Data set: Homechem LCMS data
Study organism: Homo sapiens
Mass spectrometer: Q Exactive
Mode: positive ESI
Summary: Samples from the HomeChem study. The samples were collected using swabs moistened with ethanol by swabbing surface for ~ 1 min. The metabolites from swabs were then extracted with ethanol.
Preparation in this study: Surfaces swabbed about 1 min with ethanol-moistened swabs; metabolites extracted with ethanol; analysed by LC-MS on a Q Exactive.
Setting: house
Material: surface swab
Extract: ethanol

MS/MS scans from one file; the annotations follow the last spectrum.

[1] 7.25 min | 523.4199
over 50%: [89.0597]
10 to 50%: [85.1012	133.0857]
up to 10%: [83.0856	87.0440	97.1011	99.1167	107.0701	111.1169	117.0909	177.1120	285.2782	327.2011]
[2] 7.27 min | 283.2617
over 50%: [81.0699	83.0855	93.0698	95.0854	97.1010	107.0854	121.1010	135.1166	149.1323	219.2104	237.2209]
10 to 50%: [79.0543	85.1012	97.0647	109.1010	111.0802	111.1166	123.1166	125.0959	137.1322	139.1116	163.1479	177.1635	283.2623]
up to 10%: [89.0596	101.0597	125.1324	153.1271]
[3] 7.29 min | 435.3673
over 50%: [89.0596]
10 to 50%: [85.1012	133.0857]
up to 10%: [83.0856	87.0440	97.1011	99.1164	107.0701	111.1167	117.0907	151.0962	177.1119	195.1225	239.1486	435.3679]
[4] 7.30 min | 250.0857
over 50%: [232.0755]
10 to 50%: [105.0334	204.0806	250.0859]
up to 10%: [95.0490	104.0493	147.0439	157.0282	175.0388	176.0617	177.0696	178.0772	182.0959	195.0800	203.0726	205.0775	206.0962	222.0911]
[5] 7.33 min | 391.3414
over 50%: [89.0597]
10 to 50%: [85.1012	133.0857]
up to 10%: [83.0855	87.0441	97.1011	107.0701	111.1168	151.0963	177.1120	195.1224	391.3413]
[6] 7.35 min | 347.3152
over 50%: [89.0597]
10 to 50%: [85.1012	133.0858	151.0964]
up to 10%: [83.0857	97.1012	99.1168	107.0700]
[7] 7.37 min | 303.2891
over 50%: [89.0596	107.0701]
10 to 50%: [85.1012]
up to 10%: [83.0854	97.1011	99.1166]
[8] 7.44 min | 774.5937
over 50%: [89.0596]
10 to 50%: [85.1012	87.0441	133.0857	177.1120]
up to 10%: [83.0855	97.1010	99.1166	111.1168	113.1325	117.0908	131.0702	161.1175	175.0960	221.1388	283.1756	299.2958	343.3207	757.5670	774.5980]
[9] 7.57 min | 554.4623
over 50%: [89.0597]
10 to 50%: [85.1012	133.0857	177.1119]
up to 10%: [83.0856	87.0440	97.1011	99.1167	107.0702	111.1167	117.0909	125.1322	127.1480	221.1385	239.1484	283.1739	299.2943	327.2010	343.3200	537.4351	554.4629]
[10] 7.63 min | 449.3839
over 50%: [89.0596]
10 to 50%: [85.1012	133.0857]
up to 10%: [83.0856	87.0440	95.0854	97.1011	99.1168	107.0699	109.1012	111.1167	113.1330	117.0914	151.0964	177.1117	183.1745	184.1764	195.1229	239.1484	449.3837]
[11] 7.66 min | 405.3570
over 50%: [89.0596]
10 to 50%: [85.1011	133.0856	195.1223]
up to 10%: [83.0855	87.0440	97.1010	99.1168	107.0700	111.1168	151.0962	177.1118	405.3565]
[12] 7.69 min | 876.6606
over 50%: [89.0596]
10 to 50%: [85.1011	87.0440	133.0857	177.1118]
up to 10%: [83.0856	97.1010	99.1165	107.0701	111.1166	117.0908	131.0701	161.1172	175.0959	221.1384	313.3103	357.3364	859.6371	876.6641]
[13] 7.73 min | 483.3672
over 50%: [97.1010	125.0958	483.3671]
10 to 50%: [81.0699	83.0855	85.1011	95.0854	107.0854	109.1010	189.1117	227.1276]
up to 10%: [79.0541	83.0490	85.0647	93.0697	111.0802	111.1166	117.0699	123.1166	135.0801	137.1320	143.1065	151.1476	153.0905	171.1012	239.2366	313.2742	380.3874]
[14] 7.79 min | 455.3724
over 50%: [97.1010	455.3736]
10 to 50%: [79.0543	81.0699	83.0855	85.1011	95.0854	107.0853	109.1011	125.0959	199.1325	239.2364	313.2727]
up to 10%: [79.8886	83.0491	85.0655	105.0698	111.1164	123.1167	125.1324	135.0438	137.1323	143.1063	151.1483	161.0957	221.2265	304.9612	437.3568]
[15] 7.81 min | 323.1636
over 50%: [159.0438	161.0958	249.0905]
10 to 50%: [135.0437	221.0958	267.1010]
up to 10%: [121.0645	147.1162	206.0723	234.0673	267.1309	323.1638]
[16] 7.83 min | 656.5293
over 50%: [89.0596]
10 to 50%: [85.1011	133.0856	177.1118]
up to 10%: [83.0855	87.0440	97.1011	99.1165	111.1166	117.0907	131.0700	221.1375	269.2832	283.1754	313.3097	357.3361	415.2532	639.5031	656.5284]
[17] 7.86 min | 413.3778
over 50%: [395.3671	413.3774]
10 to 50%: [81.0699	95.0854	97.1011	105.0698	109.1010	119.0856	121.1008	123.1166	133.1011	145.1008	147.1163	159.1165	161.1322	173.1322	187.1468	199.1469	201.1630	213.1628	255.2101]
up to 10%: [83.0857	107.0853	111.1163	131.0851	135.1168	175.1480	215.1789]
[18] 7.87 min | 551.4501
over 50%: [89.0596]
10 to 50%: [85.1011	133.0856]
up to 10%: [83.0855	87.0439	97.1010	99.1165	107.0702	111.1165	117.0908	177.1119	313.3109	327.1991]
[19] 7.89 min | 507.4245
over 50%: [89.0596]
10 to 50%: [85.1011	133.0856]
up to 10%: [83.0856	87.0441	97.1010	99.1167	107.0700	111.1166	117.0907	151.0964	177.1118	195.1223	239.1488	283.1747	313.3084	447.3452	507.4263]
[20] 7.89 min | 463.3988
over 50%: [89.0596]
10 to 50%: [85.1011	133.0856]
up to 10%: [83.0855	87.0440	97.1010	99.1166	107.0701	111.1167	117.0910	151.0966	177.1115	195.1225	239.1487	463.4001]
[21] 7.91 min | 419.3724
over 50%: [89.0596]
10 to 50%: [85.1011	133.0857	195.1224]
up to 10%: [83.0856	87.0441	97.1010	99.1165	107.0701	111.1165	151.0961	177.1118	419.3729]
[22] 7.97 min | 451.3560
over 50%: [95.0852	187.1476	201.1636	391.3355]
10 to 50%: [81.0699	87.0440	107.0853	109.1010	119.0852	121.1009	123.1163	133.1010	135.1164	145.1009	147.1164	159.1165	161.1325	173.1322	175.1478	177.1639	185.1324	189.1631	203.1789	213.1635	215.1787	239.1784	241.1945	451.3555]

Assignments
1 (523.4199): Ion formula C28H59O8+; adduct and structure open.
Peak formulas, by exact mass: m/z 97.1011 C7H13+; m/z 87.0440 C4H7O2+; m/z 85.1012 C6H13+; m/z 83.0856 C6H11+
2 (283.2617): [M+H]+ of C18H34O2. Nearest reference: FA 18:1; the fit is partial.
Peak formulas, by exact mass: m/z 283.2623 C18H35O2+ (precursor); m/z 219.2104 C16H27+ (C2H8O2 lost); m/z 149.1323 C11H17+ (C7H18O2 lost); m/z 139.1116 C9H15O+ (C9H20O lost); m/z 137.1322 C10H17+ (C8H18O2 lost); m/z 135.1166 C10H15+ (C8H20O2 lost); m/z 125.0959 C8H13O+ (C10H22O lost); m/z 123.1166 C9H15+ (C9H20O2 lost); m/z 121.1010 C9H13+ (C9H22O2 lost); m/z 111.1166 C8H15+ (C10H20O2 lost); m/z 111.0802 C7H11O+ (C11H24O lost); m/z 109.1010 C8H13+ (C10H22O2 lost); m/z 107.0854 C8H11+ (C10H24O2 lost); m/z 97.1010 C7H13+ (C11H22O2 lost); m/z 97.0647 C6H9O+ (C12H26O lost); m/z 95.0854 C7H11+ (C11H24O2 lost); m/z 93.0698 C7H9+ (C11H26O2 lost); m/z 85.1012 C6H13+ (C12H22O2 lost); m/z 83.0855 C6H11+; m/z 81.0699 C6H9+; m/z 79.0543 C6H7+
3 (435.3673): Ion formula C24H51O6+; adduct and structure open.
Peak formulas, by exact mass: m/z 435.3679 C24H51O6+ (precursor); m/z 239.1486 C10H23O6+ (C14H28 lost); m/z 85.1012 C6H13+
4 (250.0857): Ion formula C16H12NO2+; adduct and structure open.
Peak formulas, by exact mass: m/z 250.0859 C16H12NO2+ (precursor); m/z 232.0755 C16H10NO+ (H2O lost); m/z 222.0911 C15H12NO+ (CO lost); m/z 204.0806 C15H10N+ (CH2O2 lost); m/z 105.0334 C7H5O+ (C9H7NO lost)
5 (391.3414): Ion formula C22H47O5+; adduct and structure open. Likely class: Organooxygen compounds.
Peak formulas, by exact mass: m/z 391.3413 C22H47O5+ (precursor); m/z 195.1224 C8H19O5+ (C14H28 lost); m/z 85.1012 C6H13+
6 (347.3152): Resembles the [M+H]+ spectrum of Triethylene Glycol Monododecyl Ether (CCCCCCCCCCCCOCCOCCOCCO, m/z 319.2843); the precursor differs by +C2H4. That gives C20H42O4 ([M+H]+). Probably C2H4 more (chain two carbons longer, or two methyls); the site is not known. Treat the relationship as a lead only.
Peak formulas, by exact mass: m/z 151.0964 C6H15O4+ (C14H28 lost); m/z 107.0700 C4H11O3+; m/z 99.1168 C7H15+; m/z 97.1012 C7H13+; m/z 85.1012 C6H13+
7 (303.2891): Likely formula C18H38O3 ([M+H]+, ion C18H39O3+).
Peak formulas, by exact mass: m/z 107.0701 C4H11O3+ (C14H28 lost); m/z 85.1012 C6H13+
Candidates for C18H38O3 [M+H]+, with the chance of each: 35% 2-(2-tetradecoxyethoxy)ethanol, CCCCCCCCCCCCCCOCCOCCO; 65% not listed
8 (774.5937): Likely formula C39H80O13 ([M+NH4]+, ion C39H84NO13+).
Peak formulas, by exact mass: m/z 774.5980 C39H84NO13+ (precursor); m/z 177.1120 C8H17O4+; m/z 117.0908 C6H13O2+; m/z 97.1010 C7H13+; m/z 89.0596 C4H9O2+; m/z 87.0441 C4H7O2+; m/z 85.1012 C6H13+; m/z 83.0855 C6H11+
Candidates for C39H80O13 [M+NH4]+, with the chance of each: 49% CCCCCCCCCCCCCCCOCCOCCOCCOCCOCCOCCOCCOCCOCCOCCOCCOCCO; 51% not listed
9 (554.4623): Likely formula C29H60O8 ([M+NH4]+, ion C29H64NO8+).
Peak formulas, by exact mass: m/z 554.4629 C29H64NO8+ (precursor); m/z 537.4351 C29H61O8+ (NH3 lost); m/z 327.2010 C14H31O8+; m/z 97.1011 C7H13+; m/z 87.0440 C4H7O2+; m/z 85.1012 C6H13+; m/z 83.0856 C6H11+
Candidates for C29H60O8 [M+NH4]+, with the chance of each: 48% CCCCCCCCCCCCCCCOCCOCCOCCOCCOCCOCCOCCO; 52% not listed
10 (449.3839): Ion formula C25H53O6+; adduct and structure open.
Peak formulas, by exact mass: m/z 449.3837 C25H53O6+ (precursor); m/z 239.1484 C10H23O6+; m/z 85.1012 C6H13+
11 (405.3570): Ion formula C23H49O5+; adduct and structure open.
Peak formulas, by exact mass: m/z 405.3565 C23H49O5+ (precursor); m/z 195.1223 C8H19O5+; m/z 151.0962 C6H15O4+; m/z 107.0700 C4H11O3+; m/z 85.1011 C6H13+
12 (876.6606): Likely formula C44H90O15 ([M+NH4]+, ion C44H94NO15+).
Peak formulas, by exact mass: m/z 876.6641 C44H94NO15+ (precursor); m/z 177.1118 C8H17O4+; m/z 117.0908 C6H13O2+; m/z 97.1010 C7H13+; m/z 89.0596 C4H9O2+; m/z 87.0440 C4H7O2+; m/z 85.1011 C6H13+; m/z 83.0856 C6H11+
Candidates for C44H90O15 [M+NH4]+, with the chance of each: 43% CCCCCCCCCCCCCCCCOCCOCCOCCOCCOCCOCCOCCOCCOCCOCCOCCOCCOCCOCCO; 57% not listed
13 (483.3672): Best ion formula, uncertain: C28H51O6+. Another ion of the same compound would help confirm this.
Peak formulas, by exact mass: m/z 483.3671 C28H51O6+ (precursor); m/z 239.2366 C16H31O+; m/z 227.1276 C12H19O4+; m/z 189.1117 C9H17O4+; m/z 171.1012 C9H15O3+; m/z 153.0905 C9H13O2+; m/z 143.1065 C8H15O2+; m/z 135.0801 C9H11O+; m/z 125.0958 C8H13O+; m/z 123.1166 C9H15+; m/z 109.1010 C8H13+; m/z 107.0854 C8H11+; m/z 97.1010 C7H13+; m/z 95.0854 C7H11+; m/z 93.0697 C7H9+; m/z 85.1011 C6H13+; m/z 83.0855 C6H11+; m/z 81.0699 C6H9+; m/z 79.0541 C6H7+
14 (455.3724): Ion formula C27H51O5+; adduct and structure open. Another ion of the same compound would help confirm this.
Peak formulas, by exact mass: m/z 455.3736 C27H51O5+ (precursor); m/z 313.2727 C19H37O3+ (C8H14O2 lost); m/z 239.2364 C16H31O+; m/z 199.1325 C11H19O3+; m/z 161.0957 C11H13O+; m/z 143.1063 C8H15O2+; m/z 137.1323 C10H17+; m/z 135.0438 C8H7O2+; m/z 125.0959 C8H13O+; m/z 123.1167 C9H15+; m/z 111.1164 C8H15+; m/z 109.1011 C8H13+; m/z 107.0853 C8H11+; m/z 97.1010 C7H13+; m/z 95.0854 C7H11+; m/z 85.1011 C6H13+; m/z 83.0855 C6H11+; m/z 83.0491 C5H7O+; m/z 81.0699 C6H9+; m/z 79.0543 C6H7+
15 (323.1636): Best ion formula, uncertain: C21H23O3+.
Peak formulas, by exact mass: m/z 323.1638 C21H23O3+ (precursor); m/z 267.1010 C17H15O3+ (C4H8 lost); m/z 249.0905 C17H13O2+ (C4H10O lost); m/z 221.0958 C16H13O+ (C5H10O2 lost); m/z 161.0958 C11H13O+ (C10H10O2 lost); m/z 159.0438 C10H7O2+ (C11H16O lost); m/z 135.0437 C8H7O2+ (C13H16O lost)
16 (656.5293): Ion formula C34H74NO10+; adduct and structure open. Likely class: Organooxygen compounds.
Peak formulas, by exact mass: m/z 656.5284 C34H74NO10+ (precursor); m/z 639.5031 C34H71O10+ (NH3 lost); m/z 117.0907 C6H13O2+; m/z 97.1011 C7H13+; m/z 87.0440 C4H7O2+; m/z 85.1011 C6H13+; m/z 83.0855 C6H11+
17 (413.3778): Ion formula C29H49O+; adduct and structure open.
Peak formulas, by exact mass: m/z 413.3774 C29H49O+ (precursor); m/z 395.3671 C29H47+ (H2O lost); m/z 255.2101 C19H27+ (C10H22O lost); m/z 215.1789 C16H23+ (C13H26O lost); m/z 213.1628 C16H21+; m/z 201.1630 C15H21+; m/z 199.1469 C15H19+; m/z 175.1480 C13H19+; m/z 173.1322 C13H17+; m/z 161.1322 C12H17+; m/z 159.1165 C12H15+; m/z 147.1163 C11H15+; m/z 145.1008 C11H13+; m/z 135.1168 C10H15+; m/z 131.0851 C10H11+; m/z 123.1166 C9H15+; m/z 121.1008 C9H13+; m/z 119.0856 C9H11+; m/z 111.1163 C8H15+; m/z 109.1010 C8H13+; m/z 107.0853 C8H11+; m/z 105.0698 C8H9+; m/z 97.1011 C7H13+; m/z 95.0854 C7H11+; m/z 83.0857 C6H11+; m/z 81.0699 C6H9+
18 (551.4501): Ion formula C30H63O8+; adduct and structure open. Likely class: Organooxygen compounds.
Peak formulas, by exact mass: m/z 97.1010 C7H13+; m/z 85.1011 C6H13+; m/z 83.0855 C6H11+
19 (507.4245): Ion formula C28H59O7+; adduct and structure open.
Peak formulas, by exact mass: m/z 507.4263 C28H59O7+ (precursor); m/z 283.1747 C12H27O7+; m/z 97.1010 C7H13+; m/z 85.1011 C6H13+; m/z 83.0856 C6H11+
20 (463.3988): Ion formula C26H55O6+; adduct and structure open.
Peak formulas, by exact mass: m/z 463.4001 C26H55O6+ (precursor); m/z 239.1487 C10H23O6+; m/z 97.1010 C7H13+; m/z 85.1011 C6H13+
21 (419.3724): Ion formula C24H51O5+; adduct and structure open.
Peak formulas, by exact mass: m/z 419.3729 C24H51O5+ (precursor); m/z 195.1224 C8H19O5+; m/z 151.0961 C6H15O4+; m/z 107.0701 C4H11O3+; m/z 85.1011 C6H13+
22 (451.3560): Ion formula C31H47O2+; adduct and structure open. Likely class: Prenol lipids.
Peak formulas, by exact mass: m/z 451.3555 C31H47O2+ (precursor); m/z 391.3355 C29H43+ (C2H4O2 lost); m/z 241.1945 C18H25+; m/z 239.1784 C18H23+; m/z 215.1787 C16H23+; m/z 213.1635 C16H21+; m/z 203.1789 C15H23+; m/z 201.1636 C15H21+; m/z 189.1631 C14H21+; m/z 187.1476 C14H19+; m/z 185.1324 C14H17+; m/z 177.1639 C13H21+; m/z 175.1478 C13H19+; m/z 173.1322 C13H17+; m/z 161.1325 C12H17+; m/z 159.1165 C12H15+; m/z 147.1164 C11H15+; m/z 145.1009 C11H13+; m/z 135.1164 C10H15+; m/z 123.1163 C9H15+; m/z 121.1009 C9H13+; m/z 119.0852 C9H11+; m/z 109.1010 C8H13+; m/z 107.0853 C8H11+; m/z 95.0852 C7H11+; m/z 87.0440 C4H7O2+; m/z 81.0699 C6H9+
